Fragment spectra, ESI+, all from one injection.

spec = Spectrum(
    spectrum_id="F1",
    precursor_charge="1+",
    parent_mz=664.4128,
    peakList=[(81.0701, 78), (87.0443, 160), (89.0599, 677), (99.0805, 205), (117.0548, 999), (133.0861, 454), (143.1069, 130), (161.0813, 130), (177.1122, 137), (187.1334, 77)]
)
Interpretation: Ion C29H62NO15+, likely [M+NH4]+ of C29H58O15; structure open. Estimated probability 0.91. tR 375 s.
Fragment ions: 81.0701 = C6H9+ | 87.0443 = C4H7O2+ | 89.0599 = C4H9O2+ | 99.0805 = C6H11O+ | 117.0548 = C5H9O3+ | 133.0861 = C6H13O3+ | 143.1069 = C8H15O2+ | 161.0813 = C7H13O4+ | 177.1122 = C8H17O4+ | 187.1334 = C10H19O3+

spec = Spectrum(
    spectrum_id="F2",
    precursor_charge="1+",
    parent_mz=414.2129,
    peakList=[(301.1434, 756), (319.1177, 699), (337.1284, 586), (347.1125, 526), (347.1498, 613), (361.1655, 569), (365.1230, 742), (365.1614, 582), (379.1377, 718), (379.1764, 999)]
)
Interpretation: Ion C20H32NO8+, likely [M+NH4]+ of C20H28O8; structure open. Estimated probability 0.98. tR 376 s.
Fragment ions: 301.1434 = C18H21O4+ | 319.1177 = C17H19O6+ (C3H13NO2 lost) | 337.1284 = C17H21O7+ (C3H11NO lost) | 347.1498 = C19H23O6+ (CH9NO2 lost) | 361.1655 = C20H25O6+ (2 H2O + NH3 lost) | 379.1764 = C20H27O7+ (H2O + NH3 lost)

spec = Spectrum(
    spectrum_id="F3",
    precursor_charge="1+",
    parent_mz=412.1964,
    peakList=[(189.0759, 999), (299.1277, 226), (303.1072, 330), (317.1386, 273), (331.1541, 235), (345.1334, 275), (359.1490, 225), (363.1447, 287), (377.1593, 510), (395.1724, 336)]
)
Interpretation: Ion C20H30NO8+, likely [M+NH4]+ of C20H26O8; structure open. Estimated probability 0.99. tR 376 s.
Fragment ions: 189.0759 = C8H13O5+ | 299.1277 = C18H19O4+ | 303.1072 = C13H19O8+ | 317.1386 = C18H21O5+ (C2H9NO3 lost) | 331.1541 = C19H23O5+ (CH7NO3 lost) | 345.1334 = C19H21O6+ (CH9NO2 lost) | 359.1490 = C20H23O6+ (2 H2O + NH3 lost) | 363.1447 = C19H23O7+ (CH7NO lost) | 377.1593 = C20H25O7+ (H2O + NH3 lost)

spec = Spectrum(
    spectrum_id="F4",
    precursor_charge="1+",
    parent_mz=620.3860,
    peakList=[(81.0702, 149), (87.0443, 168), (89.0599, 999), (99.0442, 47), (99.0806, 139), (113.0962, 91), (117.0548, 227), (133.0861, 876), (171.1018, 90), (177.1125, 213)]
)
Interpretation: Ion C27H58NO14+, likely [M+NH4]+ of C27H54O14; structure open. Estimated probability 0.98. tR 376 s.
Fragment ions: 81.0702 = C6H9+ | 87.0443 = C4H7O2+ | 89.0599 = C4H9O2+ | 99.0442 = C5H7O2+ | 99.0806 = C6H11O+ | 113.0962 = C7H13O+ | 117.0548 = C5H9O3+ | 133.0861 = C6H13O3+ | 171.1018 = C9H15O3+ | 177.1125 = C8H17O4+

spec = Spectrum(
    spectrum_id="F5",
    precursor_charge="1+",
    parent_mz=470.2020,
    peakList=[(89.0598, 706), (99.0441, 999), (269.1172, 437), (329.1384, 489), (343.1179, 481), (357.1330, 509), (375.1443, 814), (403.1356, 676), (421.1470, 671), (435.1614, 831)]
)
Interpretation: Composition C22H32NO10+; not identified further. Estimated probability 0.91. tR 378 s.
Fragment ions: 89.0598 = C4H9O2+ | 99.0441 = C5H7O2+ | 329.1384 = C19H21O5+ | 343.1179 = C19H19O6+ | 357.1330 = C20H21O6+ | 375.1443 = C20H23O7+ (C2H9NO3 lost)

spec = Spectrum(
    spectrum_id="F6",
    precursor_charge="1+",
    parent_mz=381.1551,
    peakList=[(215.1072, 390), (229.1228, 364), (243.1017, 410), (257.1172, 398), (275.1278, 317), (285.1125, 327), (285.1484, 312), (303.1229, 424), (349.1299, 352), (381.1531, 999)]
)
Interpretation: Composition C19H25O8+; not identified further. Estimated probability 1.00. tR 380 s.
Fragment ions: 215.1072 = C14H15O2+ | 229.1228 = C15H17O2+ | 243.1017 = C15H15O3+ | 257.1172 = C16H17O3+ | 275.1278 = C16H19O4+ | 285.1125 = C17H17O4+ (C2H8O4 lost) | 285.1484 = C18H21O3+ (CH4O5 lost) | 303.1229 = C17H19O5+ (C2H6O3 lost) | 349.1299 = C18H21O7+ (CH4O lost) | 381.1531 = C19H25O8+ precursor

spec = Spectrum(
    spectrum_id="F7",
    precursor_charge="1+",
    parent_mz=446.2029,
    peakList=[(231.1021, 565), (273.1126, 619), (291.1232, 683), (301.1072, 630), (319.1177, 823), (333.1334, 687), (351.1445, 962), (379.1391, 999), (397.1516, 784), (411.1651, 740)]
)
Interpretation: Ion C20H32NO10+, likely [M+NH4]+ of C20H28O10; structure open. Estimated probability 0.96. tR 381 s.
Fragment ions: 231.1021 = C14H15O3+ | 301.1072 = C17H17O5+ | 319.1177 = C17H19O6+ | 333.1334 = C18H21O6+ | 351.1445 = C18H23O7+ (C2H9NO3 lost) | 379.1391 = C19H23O8+ (CH9NO2 lost) | 411.1651 = C20H27O9+ (H2O + NH3 lost)

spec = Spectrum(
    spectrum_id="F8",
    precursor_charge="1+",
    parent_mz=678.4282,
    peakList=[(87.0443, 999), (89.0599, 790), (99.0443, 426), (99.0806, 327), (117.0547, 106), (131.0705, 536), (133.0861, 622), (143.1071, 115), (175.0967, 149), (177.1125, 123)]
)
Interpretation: Ion C30H64NO15+, likely [M+NH4]+ of C30H60O15; structure open. Estimated probability 0.98. tR 387 s.
Fragment ions: 87.0443 = C4H7O2+ | 89.0599 = C4H9O2+ | 99.0443 = C5H7O2+ | 99.0806 = C6H11O+ | 117.0547 = C5H9O3+ | 131.0705 = C6H11O3+ | 133.0861 = C6H13O3+ | 143.1071 = C8H15O2+ | 175.0967 = C8H15O4+ | 177.1125 = C8H17O4+

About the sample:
Study organism: Coral reef
Setting: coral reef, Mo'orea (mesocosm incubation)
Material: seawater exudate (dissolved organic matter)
Title: IIN - Coral Reef Metabolites Moorea
Keywords: GNPS, iin, coral reef, Moorea
MassIVE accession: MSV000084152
